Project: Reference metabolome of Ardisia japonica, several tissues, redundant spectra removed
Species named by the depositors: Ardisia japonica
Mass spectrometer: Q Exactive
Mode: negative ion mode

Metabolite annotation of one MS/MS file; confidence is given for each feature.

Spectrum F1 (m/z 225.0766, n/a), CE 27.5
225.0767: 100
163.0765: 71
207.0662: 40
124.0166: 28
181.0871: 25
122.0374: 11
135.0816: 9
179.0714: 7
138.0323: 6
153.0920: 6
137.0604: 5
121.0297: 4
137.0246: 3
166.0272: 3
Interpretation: Composition C11H13O5-; not identified further.
Peak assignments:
  121.0297: C7H5O2-
  122.0374: C7H6O2-•
  124.0166: C6H4O3-•
  135.0816: C9H11O-
  137.0246: C7H5O3-
  137.0604: C8H9O2-
  153.0920: C9H13O2-
  163.0765: C10H11O2-
  179.0714: C10H11O3-
  181.0871: C10H13O3-
  207.0662: C11H11O4-
  225.0767: C11H13O5- precursor

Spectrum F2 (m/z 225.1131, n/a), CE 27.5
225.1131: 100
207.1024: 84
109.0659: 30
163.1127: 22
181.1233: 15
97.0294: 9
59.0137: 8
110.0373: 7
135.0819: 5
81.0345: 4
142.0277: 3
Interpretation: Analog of 5-(4-methyl-5-oxo-2H-furan-3-yl)pentanoic acid (CC1=C(CCCCC(=O)O)COC1=O); mass difference +28.0313, +C2H4. So [M-H]- of C12H18O4. The scaffold is a hypothesis.
Peak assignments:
  59.0137: C2H3O2-
  81.0345: C5H5O-
  97.0294: C5H5O2-
  109.0659: C7H9O-
  135.0819: C9H11O-
  163.1127: C11H15O-
  181.1233: C11H17O2-
  207.1024: C12H15O3-
  225.1131: C12H17O4- precursor

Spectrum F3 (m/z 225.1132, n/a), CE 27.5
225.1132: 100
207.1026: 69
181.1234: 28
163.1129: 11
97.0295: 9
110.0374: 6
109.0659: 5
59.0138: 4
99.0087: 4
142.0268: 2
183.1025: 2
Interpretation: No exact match. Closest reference: 5-(4-methyl-5-oxo-2H-furan-3-yl)pentanoic acid, CC1=C(CCCCC(=O)O)COC1=O ([M-H]- 197.0819), shifted by +28.0313 (+C2H4). Likely C12H18O4, observed as [M-H]-. The scaffold is a hypothesis.
Peak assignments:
  59.0138: C2H3O2-
  97.0295: C5H5O2-
  109.0659: C7H9O-
  163.1129: C11H15O-
  181.1234: C11H17O2-
  207.1026: C12H15O3-
  225.1132: C12H17O4- precursor

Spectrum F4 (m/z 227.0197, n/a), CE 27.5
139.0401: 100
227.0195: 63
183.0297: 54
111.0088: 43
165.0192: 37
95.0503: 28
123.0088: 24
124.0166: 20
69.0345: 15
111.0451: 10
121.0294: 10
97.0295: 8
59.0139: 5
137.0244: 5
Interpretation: C9H7O7-; most likely C9H8O7 as [M-H]-. No structure assigned.
Peak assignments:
  59.0139: C2H3O2-
  95.0503: C6H7O-
  97.0295: C5H5O2-
  111.0088: C5H3O3-
  111.0451: C6H7O2-
  121.0294: C7H5O2-
  124.0166: C6H4O3-•
  137.0244: C7H5O3-
  139.0401: C7H7O3-
  165.0192: C8H5O4-
  183.0297: C8H7O5-
  227.0195: C9H7O7- precursor

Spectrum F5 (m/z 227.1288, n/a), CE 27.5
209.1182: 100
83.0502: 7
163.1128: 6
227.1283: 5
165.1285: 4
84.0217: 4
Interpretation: Composition C12H19O4-; not identified further.
Peak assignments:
  83.0502: C5H7O-
  163.1128: C11H15O-
  209.1182: C12H17O3-
  227.1283: C12H19O4- precursor
